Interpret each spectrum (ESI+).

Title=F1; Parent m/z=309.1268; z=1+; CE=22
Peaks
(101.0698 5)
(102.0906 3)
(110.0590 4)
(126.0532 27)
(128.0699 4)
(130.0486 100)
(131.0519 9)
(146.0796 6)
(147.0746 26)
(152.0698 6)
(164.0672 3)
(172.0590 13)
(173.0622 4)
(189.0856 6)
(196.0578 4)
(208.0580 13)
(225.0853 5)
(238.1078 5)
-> Ion C11H21N2O8+, likely [M+H]+ of C11H20N2O8; structure open. Class: Carboxylic acids and derivatives. (p = 0.96). Retention time: 760 s.
Peaks: m/z 101.0698 C4H9N2O+ | m/z 126.0532 C6H8NO2+ | m/z 130.0486 C5H8NO3+ | m/z 146.0796 C6H12NO3+ | m/z 147.0746 C5H11N2O3+ | m/z 152.0698 C8H10NO2+ | m/z 172.0590 C7H10NO4+ | m/z 189.0856 C7H13N2O4+ | m/z 196.0578 C9H10NO4+ | m/z 208.0580 C10H10NO4+ | m/z 225.0853 C10H13N2O4+ (loss of CH8O4)
Chance of each structure for C11H20N2O8 [M+H]+: NC(=O)CCC(NC1OC(CO)C(O)C(O)C1O)C(=O)O: 0.17 | NC(=O)CCC(NC(C=O)C(O)C(O)C(O)CO)C(=O)O (in silico): 0.03 | not listed: 0.80

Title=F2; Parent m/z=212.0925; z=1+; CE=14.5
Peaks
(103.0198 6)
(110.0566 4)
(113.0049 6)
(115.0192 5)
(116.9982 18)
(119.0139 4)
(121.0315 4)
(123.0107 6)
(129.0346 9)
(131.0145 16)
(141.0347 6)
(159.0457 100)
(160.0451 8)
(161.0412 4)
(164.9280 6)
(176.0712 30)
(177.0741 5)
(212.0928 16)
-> Unassigned. Retention time: 595 s.

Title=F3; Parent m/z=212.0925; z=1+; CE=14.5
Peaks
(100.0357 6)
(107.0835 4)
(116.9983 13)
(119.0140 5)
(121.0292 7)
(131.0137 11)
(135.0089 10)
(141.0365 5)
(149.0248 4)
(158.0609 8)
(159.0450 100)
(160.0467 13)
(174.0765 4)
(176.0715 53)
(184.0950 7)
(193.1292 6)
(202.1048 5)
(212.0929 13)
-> Unassigned. Retention time: 561 s.

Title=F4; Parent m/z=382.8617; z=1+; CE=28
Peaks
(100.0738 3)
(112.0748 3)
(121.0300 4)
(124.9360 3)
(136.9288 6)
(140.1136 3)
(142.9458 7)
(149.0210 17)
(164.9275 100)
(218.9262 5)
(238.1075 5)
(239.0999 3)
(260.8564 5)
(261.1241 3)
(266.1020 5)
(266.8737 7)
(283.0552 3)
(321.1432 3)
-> Unknown. Retention time: 507 s.

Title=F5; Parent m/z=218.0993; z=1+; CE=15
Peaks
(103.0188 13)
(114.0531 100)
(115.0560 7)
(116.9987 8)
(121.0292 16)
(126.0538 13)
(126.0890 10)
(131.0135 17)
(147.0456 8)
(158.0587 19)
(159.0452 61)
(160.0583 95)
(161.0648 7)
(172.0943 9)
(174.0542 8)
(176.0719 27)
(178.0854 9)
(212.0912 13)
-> Ion C9H16NO5+, likely [M+H]+ of C9H15NO5; structure open. Class: Carboxylic acids and derivatives. (p = 0.91). Retention time: 736 s.
Peaks: m/z 114.0531 C5H8NO2+ | m/z 126.0538 C6H8NO2+ (loss of C3H8O3) | m/z 160.0583 C6H10NO4+ (loss of C3H6O)
Chance of each structure for C9H15NO5 [M+H]+: CC(=O)CC(C)NC(CC(=O)O)C(=O)O: 0.18 | not listed: 0.82

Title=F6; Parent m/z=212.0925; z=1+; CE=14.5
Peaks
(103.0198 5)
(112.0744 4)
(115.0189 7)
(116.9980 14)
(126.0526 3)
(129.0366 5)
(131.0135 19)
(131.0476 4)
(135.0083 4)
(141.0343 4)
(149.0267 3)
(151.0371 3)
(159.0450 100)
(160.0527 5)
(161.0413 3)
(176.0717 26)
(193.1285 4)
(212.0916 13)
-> No annotation. Retention time: 620 s.

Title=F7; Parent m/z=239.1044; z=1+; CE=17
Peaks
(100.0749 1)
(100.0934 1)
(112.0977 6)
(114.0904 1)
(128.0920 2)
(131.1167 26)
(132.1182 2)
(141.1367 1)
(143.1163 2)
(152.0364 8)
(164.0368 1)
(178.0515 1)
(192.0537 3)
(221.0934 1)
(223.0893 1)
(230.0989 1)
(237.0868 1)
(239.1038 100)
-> Formula C8H18N2O4S, ion [M+H]+. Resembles 4-(2-Hydroxyethyl)-1-piperazineethanesulfonic acid (O=S(=O)([O-])CCN1CC[NH+](CCO)CC1) but not peak for peak; possibly an isomer. Belongs to Organoheterocyclic compounds > Diazinanes. Retention time: 478 s.
Peaks: m/z 100.0749 C5H10NO+ | m/z 131.1167 C6H15N2O+ | m/z 143.1163 C7H15N2O+ (loss of CH4O3S) | m/z 152.0364 C4H10NO3S+ (loss of C4H9NO) | m/z 164.0368 C5H10NO3S+ (loss of C3H9NO) | m/z 221.0934 C8H17N2O3S+ (loss of H2O) | m/z 239.1038 precursor

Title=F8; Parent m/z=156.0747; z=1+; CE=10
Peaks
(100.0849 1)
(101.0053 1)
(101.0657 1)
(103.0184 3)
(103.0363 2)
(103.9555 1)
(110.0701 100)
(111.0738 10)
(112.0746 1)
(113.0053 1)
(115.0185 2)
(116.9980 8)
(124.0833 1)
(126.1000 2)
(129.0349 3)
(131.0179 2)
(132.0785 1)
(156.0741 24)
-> Best structure, with high confidence: histidine, NC(Cc1c[nH]cn1)C(=O)O (C6H9N3O2, [M+H]+). Class: Carboxylic acids and derivatives. (p = 0.91). Retention time: 492 s.
Peaks: m/z 110.0701 C5H8N3+ histidine immonium | m/z 156.0741 precursor
Chance of each structure for C6H9N3O2 [M+H]+: histidine, NC(Cc1c[nH]cn1)C(=O)O: 0.91 | not listed: 0.09

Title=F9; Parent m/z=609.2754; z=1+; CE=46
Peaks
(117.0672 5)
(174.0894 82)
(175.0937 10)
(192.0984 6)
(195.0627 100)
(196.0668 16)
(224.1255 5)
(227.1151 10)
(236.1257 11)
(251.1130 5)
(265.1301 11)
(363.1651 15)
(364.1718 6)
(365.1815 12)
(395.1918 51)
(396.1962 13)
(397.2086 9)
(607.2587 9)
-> C33H40N2O9, [M+H]+: Reserpine or an isomer (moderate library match). COC(=O)C1C2CC3c4[nH]c5cc(OC)ccc5c4CCN3CC2CC(OC(=O)c2cc(OC)c(OC)c(OC)c2)C1OC. (Alkaloids and derivatives > Yohimbine alkaloids). Retention time: 1000 s.
Peaks: m/z 174.0894 C11H12NO+ | m/z 195.0627 C10H11O4+ | m/z 224.1255 C12H18NO3+ | m/z 227.1151 C14H15N2O+ | m/z 236.1257 C13H18NO3+ | m/z 265.1301 C17H17N2O+ | m/z 363.1651 C19H25NO6+• | m/z 364.1718 C19H26NO6+ | m/z 365.1815 C22H25N2O3+ | m/z 395.1918 C23H27N2O4+ | m/z 397.2086 C23H29N2O4+

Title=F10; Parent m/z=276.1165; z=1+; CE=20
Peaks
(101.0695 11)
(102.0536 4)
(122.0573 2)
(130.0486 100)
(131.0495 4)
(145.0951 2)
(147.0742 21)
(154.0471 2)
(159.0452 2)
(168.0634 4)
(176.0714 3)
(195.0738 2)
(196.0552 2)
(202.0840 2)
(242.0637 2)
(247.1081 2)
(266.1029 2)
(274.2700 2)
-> The ion is C10H18N3O6+. (p = 0.94). Retention time: 875 s.
Peaks: m/z 101.0695 C4H9N2O+ | m/z 102.0536 C4H8NO2+ | m/z 130.0486 C5H8NO3+ | m/z 168.0634 C8H10NO3+

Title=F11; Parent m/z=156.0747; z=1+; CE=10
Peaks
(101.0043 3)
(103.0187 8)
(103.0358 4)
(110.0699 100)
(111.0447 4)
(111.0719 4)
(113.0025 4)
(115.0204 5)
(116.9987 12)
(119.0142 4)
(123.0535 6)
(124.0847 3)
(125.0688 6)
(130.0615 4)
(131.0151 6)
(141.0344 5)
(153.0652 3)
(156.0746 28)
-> Best structure, with high confidence: histidine, NC(Cc1c[nH]cn1)C(=O)O (C6H9N3O2, [M+H]+). (p = 0.90). Retention time: 527 s.
Peaks: m/z 110.0699 C5H8N3+ histidine immonium | m/z 156.0746 precursor
Chance of each structure for C6H9N3O2 [M+H]+: histidine, NC(Cc1c[nH]cn1)C(=O)O: 0.90 | not listed: 0.10

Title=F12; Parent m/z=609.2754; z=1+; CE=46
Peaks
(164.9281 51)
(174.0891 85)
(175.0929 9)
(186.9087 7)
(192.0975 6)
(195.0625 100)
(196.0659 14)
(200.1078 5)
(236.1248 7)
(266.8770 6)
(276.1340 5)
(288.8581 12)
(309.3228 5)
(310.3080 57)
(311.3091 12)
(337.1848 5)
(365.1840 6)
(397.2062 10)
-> Reserpine, COC(=O)C1C2CC3c4[nH]c5cc(OC)ccc5c4CCN3CC2CC(OC(=O)c2cc(OC)c(OC)c(OC)c2)C1OC or a close isomer (C33H40N2O9, [M+H]+). (p = 0.95). Retention time: 1045 s.
Peaks: m/z 174.0891 C11H12NO+ | m/z 195.0625 C10H11O4+ | m/z 236.1248 C13H18NO3+ | m/z 365.1840 C22H25N2O3+ | m/z 397.2062 C20H31NO7+•
Chance of each structure for C33H40N2O9 [M+H]+: Reserpine, COC(=O)C1C2CC3c4[nH]c5cc(OC)ccc5c4CCN3CC2CC(OC(=O)c2cc(OC)c(OC)c(OC)c2)C1OC: 0.48 | Methoserpidine, COC(=O)C1C2CC3c4[nH]c5ccc(OC)cc5c4CCN3CC2CC(OC(=O)c2cc(OC)c(OC)c(OC)c2)C1OC: 0.12 | not listed: 0.40

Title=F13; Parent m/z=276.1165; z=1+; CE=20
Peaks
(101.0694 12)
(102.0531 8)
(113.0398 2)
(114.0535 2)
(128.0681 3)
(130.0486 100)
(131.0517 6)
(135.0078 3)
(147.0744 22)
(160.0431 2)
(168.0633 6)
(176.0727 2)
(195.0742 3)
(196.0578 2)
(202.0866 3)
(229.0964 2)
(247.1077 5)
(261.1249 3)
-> The ion is C10H18N3O6+. Class: Carboxylic acids and derivatives. (p = 0.94). Retention time: 866 s.
Peaks: m/z 101.0694 C4H9N2O+ | m/z 130.0486 C5H8NO3+ | m/z 147.0744 C5H11N2O3+ | m/z 168.0633 C8H10NO3+

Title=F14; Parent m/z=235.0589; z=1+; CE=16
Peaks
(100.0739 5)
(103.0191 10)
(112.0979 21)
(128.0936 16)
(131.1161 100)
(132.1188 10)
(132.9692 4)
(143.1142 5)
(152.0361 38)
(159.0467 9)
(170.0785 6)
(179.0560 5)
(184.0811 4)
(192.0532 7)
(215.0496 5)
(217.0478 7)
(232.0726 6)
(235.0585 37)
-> Not annotated. Retention time: 505 s.

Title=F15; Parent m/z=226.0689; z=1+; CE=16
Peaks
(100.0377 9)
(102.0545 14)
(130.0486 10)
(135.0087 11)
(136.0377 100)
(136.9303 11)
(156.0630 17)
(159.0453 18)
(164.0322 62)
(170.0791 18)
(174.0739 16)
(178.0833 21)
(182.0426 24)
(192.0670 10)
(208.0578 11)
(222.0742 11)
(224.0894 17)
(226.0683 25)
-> The ion is C10H12NO5+. (p = 0.93). Retention time: 748 s.
Peaks: m/z 100.0377 C4H6NO2+ | m/z 102.0545 C4H8NO2+ | m/z 130.0486 C5H8NO3+ (loss of C5H4O2) | m/z 136.0377 C7H6NO2+ (loss of C3H6O3) | m/z 164.0322 C8H6NO3+ (loss of C2H6O2) | m/z 170.0791 C8H12NO3+ (loss of C2O2) | m/z 182.0426 C8H8NO4+ (loss of C2H4O) | m/z 208.0578 C10H10NO4+ (loss of H2O) | m/z 226.0683 precursor

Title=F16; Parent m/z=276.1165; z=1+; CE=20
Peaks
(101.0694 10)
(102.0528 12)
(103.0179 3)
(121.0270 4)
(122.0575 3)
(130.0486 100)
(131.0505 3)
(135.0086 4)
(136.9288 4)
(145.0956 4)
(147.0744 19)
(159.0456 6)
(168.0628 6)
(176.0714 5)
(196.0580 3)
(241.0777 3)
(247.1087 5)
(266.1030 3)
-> The ion is C10H18N3O6+. (p = 0.94). Retention time: 884 s.
Peaks: m/z 101.0694 C4H9N2O+ | m/z 121.0270 C7H5O2+ | m/z 130.0486 C5H8NO3+ | m/z 147.0744 C5H11N2O3+

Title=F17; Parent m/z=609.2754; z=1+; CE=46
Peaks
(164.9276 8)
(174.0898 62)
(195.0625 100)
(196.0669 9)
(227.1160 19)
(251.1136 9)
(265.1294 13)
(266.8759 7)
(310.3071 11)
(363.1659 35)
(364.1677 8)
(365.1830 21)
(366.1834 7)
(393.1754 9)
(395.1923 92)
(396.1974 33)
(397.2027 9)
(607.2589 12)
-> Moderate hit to Reserpine, COC(=O)C1C2CC3c4[nH]c5cc(OC)ccc5c4CCN3CC2CC(OC(=O)c2cc(OC)c(OC)c(OC)c2)C1OC; C33H40N2O9 as [M+H]+. The formula is firmer than the structure. Retention time: 1013 s.
Peaks: m/z 174.0898 C11H12NO+ | m/z 195.0625 C10H11O4+ | m/z 227.1160 C14H15N2O+ | m/z 265.1294 C14H19NO4+• | m/z 363.1659 C22H23N2O3+ | m/z 365.1830 C22H25N2O3+ | m/z 395.1923 C23H27N2O4+

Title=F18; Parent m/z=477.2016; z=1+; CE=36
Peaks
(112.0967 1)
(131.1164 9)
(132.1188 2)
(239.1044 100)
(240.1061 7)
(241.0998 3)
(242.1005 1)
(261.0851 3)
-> The ion is C16H37N4O8S2+. Class: Diazinanes. (p = 0.95). Retention time: 481 s.
Peaks: m/z 131.1164 C6H15N2O+

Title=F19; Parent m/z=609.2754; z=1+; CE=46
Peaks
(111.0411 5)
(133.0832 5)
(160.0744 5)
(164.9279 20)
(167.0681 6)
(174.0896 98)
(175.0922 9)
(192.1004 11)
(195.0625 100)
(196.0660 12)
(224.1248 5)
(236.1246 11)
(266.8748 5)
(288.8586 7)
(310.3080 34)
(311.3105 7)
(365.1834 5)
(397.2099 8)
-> Level 3: C33H40N2O9 | [M+H]+ | Reserpine or isomer | COC(=O)C1C2CC3c4[nH]c5cc(OC)ccc5c4CCN3CC2CC(OC(=O)c2cc(OC)c(OC)c(OC)c2)C1OC. Belongs to Yohimbine alkaloids. Retention time: 1053 s.
Peaks: m/z 160.0744 C10H10NO+ | m/z 167.0681 C9H11O3+ | m/z 174.0896 C11H12NO+ | m/z 192.1004 C11H14NO2+ | m/z 195.0625 C10H11O4+ | m/z 365.1834 C22H25N2O3+ | m/z 397.2099 C23H29N2O4+

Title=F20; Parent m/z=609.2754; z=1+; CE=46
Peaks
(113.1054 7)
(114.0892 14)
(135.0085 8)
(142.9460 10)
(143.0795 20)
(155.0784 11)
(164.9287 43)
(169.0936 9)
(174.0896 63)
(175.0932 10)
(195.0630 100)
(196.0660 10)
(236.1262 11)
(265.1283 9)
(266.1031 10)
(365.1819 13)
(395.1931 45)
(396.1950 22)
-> Reserpine, COC(=O)C1C2CC3c4[nH]c5cc(OC)ccc5c4CCN3CC2CC(OC(=O)c2cc(OC)c(OC)c(OC)c2)C1OC or a close isomer (C33H40N2O9, [M+H]+). (p = 0.91). Retention time: 811 s.
Peaks: m/z 113.1054 C6H13N2+ | m/z 143.0795 C6H11N2O2+ | m/z 174.0896 C11H12NO+ | m/z 195.0630 C10H11O4+ | m/z 236.1262 C13H18NO3+ | m/z 266.1031 C16H14N2O2+• | m/z 365.1819 C22H25N2O3+ | m/z 395.1931 C23H27N2O4+
Chance of each structure for C33H40N2O9 [M+H]+: Reserpine, COC(=O)C1C2CC3c4[nH]c5cc(OC)ccc5c4CCN3CC2CC(OC(=O)c2cc(OC)c(OC)c(OC)c2)C1OC: 0.17 | Methoserpidine, COC(=O)C1C2CC3c4[nH]c5ccc(OC)cc5c4CCN3CC2CC(OC(=O)c2cc(OC)c(OC)c(OC)c2)C1OC: 0.09 | not listed: 0.74

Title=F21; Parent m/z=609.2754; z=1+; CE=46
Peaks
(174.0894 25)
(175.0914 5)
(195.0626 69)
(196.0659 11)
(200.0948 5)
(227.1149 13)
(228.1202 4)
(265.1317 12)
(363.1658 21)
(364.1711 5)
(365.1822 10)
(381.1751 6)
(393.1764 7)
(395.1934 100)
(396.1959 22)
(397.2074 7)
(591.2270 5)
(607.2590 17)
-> Formula C33H40N2O9, ion [M+H]+. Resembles Reserpine (C1(OC)C(OC(=O)c2cc(OC)c(OC)c(OC)c2)CC2CN3CCc4c([nH]c5cc(OC)ccc45)C3CC2C1C(=O)OC) but not peak for peak; possibly an isomer. Class: Yohimbine alkaloids. Retention time: 985 s.
Peaks: m/z 174.0894 C11H12NO+ | m/z 195.0626 C10H11O4+ | m/z 227.1149 C14H15N2O+ | m/z 265.1317 C17H17N2O+ | m/z 363.1658 C22H23N2O3+ | m/z 365.1822 C22H25N2O3+ | m/z 395.1934 C23H27N2O4+ | m/z 397.2074 C23H29N2O4+

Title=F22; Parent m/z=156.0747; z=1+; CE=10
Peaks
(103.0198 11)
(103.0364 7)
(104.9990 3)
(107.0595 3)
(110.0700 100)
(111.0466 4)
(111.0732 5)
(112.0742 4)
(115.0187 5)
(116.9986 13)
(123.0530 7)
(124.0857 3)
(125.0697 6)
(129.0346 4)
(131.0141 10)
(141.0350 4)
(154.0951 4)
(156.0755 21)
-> Best structure, with high confidence: histidine, NC(Cc1c[nH]cn1)C(=O)O (C6H9N3O2, [M+H]+). Class: Carboxylic acids and derivatives. (p = 0.90). Retention time: 536 s.
Peaks: m/z 110.0700 C5H8N3+ histidine immonium | m/z 156.0755 precursor
Chance of each structure for C6H9N3O2 [M+H]+: histidine, NC(Cc1c[nH]cn1)C(=O)O: 0.90 | not listed: 0.10

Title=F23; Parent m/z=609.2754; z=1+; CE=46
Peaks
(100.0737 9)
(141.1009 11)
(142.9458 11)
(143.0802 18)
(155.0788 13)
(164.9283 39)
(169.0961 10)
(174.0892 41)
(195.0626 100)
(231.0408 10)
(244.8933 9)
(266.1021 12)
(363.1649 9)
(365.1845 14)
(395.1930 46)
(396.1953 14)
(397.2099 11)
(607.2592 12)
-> Reserpine, COC(=O)C1C2CC3c4[nH]c5cc(OC)ccc5c4CCN3CC2CC(OC(=O)c2cc(OC)c(OC)c(OC)c2)C1OC or a close isomer (C33H40N2O9, [M+H]+). (p = 0.90). Retention time: 799 s.
Peaks: m/z 141.1009 C7H13N2O+ | m/z 143.0802 C6H11N2O2+ | m/z 169.0961 C8H13N2O2+ | m/z 174.0892 C11H12NO+ | m/z 195.0626 C10H11O4+ | m/z 266.1021 C16H14N2O2+• | m/z 365.1845 C22H25N2O3+ | m/z 395.1930 C23H27N2O4+ | m/z 397.2099 C23H29N2O4+
Chance of each structure for C33H40N2O9 [M+H]+: Reserpine, COC(=O)C1C2CC3c4[nH]c5cc(OC)ccc5c4CCN3CC2CC(OC(=O)c2cc(OC)c(OC)c(OC)c2)C1OC: 0.17 | Methoserpidine, COC(=O)C1C2CC3c4[nH]c5ccc(OC)cc5c4CCN3CC2CC(OC(=O)c2cc(OC)c(OC)c(OC)c2)C1OC: 0.09 | not listed: 0.74

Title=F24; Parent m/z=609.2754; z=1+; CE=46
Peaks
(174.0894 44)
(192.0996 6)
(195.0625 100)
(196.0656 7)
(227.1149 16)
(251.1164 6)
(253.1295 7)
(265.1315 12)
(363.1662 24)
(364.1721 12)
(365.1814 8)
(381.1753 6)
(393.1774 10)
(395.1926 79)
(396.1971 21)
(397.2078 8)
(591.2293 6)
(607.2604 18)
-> Formula C33H40N2O9, ion [M+H]+. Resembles Reserpine (COC(=O)C1C2CC3c4[nH]c5cc(OC)ccc5c4CCN3CC2CC(OC(=O)c2cc(OC)c(OC)c(OC)c2)C1OC) but not peak for peak; possibly an isomer. Retention time: 992 s.
Peaks: m/z 174.0894 C11H12NO+ | m/z 192.0996 C11H14NO2+ | m/z 195.0625 C10H11O4+ | m/z 227.1149 C14H15N2O+ | m/z 251.1164 C16H15N2O+ | m/z 265.1315 C17H17N2O+ | m/z 363.1662 C22H23N2O3+ | m/z 364.1721 C19H26NO6+ | m/z 365.1814 C22H25N2O3+ | m/z 395.1926 C23H27N2O4+ | m/z 397.2078 C23H29N2O4+

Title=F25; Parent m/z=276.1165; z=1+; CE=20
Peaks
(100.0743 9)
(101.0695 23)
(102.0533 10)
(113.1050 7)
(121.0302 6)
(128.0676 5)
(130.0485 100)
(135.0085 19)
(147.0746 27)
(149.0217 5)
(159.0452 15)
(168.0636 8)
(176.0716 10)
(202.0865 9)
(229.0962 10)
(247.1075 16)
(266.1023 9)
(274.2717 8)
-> The ion is C10H18N3O6+. Class: Carboxylic acids and derivatives. (p = 0.94). Retention time: 894 s.
Peaks: m/z 100.0743 C5H10NO+ | m/z 101.0695 C4H9N2O+ | m/z 102.0533 C4H8NO2+ | m/z 130.0485 C5H8NO3+ | m/z 147.0746 C5H11N2O3+ | m/z 149.0217 C8H5O3+ | m/z 168.0636 C8H10NO3+

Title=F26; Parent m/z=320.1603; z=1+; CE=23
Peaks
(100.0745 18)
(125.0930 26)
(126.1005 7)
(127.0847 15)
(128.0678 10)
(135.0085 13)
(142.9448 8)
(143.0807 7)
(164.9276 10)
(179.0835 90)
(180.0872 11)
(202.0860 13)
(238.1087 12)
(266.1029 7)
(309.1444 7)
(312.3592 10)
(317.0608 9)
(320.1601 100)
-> Unknown. Retention time: 1018 s.

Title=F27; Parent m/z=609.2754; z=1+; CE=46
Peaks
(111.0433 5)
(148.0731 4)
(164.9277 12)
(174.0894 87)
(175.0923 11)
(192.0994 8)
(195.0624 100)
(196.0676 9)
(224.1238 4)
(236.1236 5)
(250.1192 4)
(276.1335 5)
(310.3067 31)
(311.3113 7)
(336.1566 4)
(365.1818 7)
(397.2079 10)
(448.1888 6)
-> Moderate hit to Reserpine, COC(=O)C1C2CC3c4[nH]c5cc(OC)ccc5c4CCN3CC2CC(OC(=O)c2cc(OC)c(OC)c(OC)c2)C1OC; C33H40N2O9 as [M+H]+. The formula is firmer than the structure. Retention time: 1061 s.
Peaks: m/z 111.0433 C6H7O2+ | m/z 174.0894 C11H12NO+ | m/z 192.0994 C11H14NO2+ | m/z 195.0624 C10H11O4+ | m/z 250.1192 C17H16NO+ | m/z 336.1566 C21H22NO3+ | m/z 365.1818 C22H25N2O3+ | m/z 397.2079 C23H29N2O4+

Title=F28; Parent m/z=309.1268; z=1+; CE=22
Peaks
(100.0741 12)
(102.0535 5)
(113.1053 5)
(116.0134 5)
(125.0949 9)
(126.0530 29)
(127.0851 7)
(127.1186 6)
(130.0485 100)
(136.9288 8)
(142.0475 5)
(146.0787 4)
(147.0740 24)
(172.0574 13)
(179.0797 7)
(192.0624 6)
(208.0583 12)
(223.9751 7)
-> Ion C11H21N2O8+, likely [M+H]+ of C11H20N2O8; structure open. (p = 0.95). Retention time: 770 s.
Peaks: m/z 100.0741 C5H10NO+ | m/z 102.0535 C4H8NO2+ | m/z 125.0949 C8H13O+ | m/z 126.0530 C6H8NO2+ | m/z 127.0851 C6H11N2O+ | m/z 130.0485 C5H8NO3+ | m/z 179.0797 C9H11N2O2+ | m/z 208.0583 C10H10NO4+
Chance of each structure for C11H20N2O8 [M+H]+: NC(=O)CCC(NC1OC(CO)C(O)C(O)C1O)C(=O)O: 0.17 | NC(=O)CCC(NC(C=O)C(O)C(O)C(O)CO)C(=O)O (in silico): 0.03 | not listed: 0.80

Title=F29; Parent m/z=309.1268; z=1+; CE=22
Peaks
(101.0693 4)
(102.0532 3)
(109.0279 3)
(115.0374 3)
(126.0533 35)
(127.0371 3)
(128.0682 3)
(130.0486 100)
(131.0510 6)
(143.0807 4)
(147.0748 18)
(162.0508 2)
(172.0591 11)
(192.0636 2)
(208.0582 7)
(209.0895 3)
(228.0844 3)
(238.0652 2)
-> Ion C11H21N2O8+, likely [M+H]+ of C11H20N2O8; structure open. Class: Carboxylic acids and derivatives. (p = 0.97). Retention time: 752 s.
Peaks: m/z 101.0693 C4H9N2O+ | m/z 126.0533 C6H8NO2+ | m/z 130.0486 C5H8NO3+ | m/z 143.0807 C6H11N2O2+ | m/z 147.0748 C5H11N2O3+ | m/z 172.0591 C7H10NO4+ | m/z 208.0582 C10H10NO4+
Chance of each structure for C11H20N2O8 [M+H]+: NC(=O)CCC(NC1OC(CO)C(O)C(O)C1O)C(=O)O: 0.18 | NC(=O)CCC(NC(C=O)C(O)C(O)C(O)CO)C(=O)O (in silico): 0.03 | not listed: 0.79

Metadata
Sample origin: Homo sapiens
MS platform: Agilent 6550 QTOF
This injection: material: follicular fluid; method: HILIC positive mode; sample source: Follicular fluid; fertility status: Control
Study: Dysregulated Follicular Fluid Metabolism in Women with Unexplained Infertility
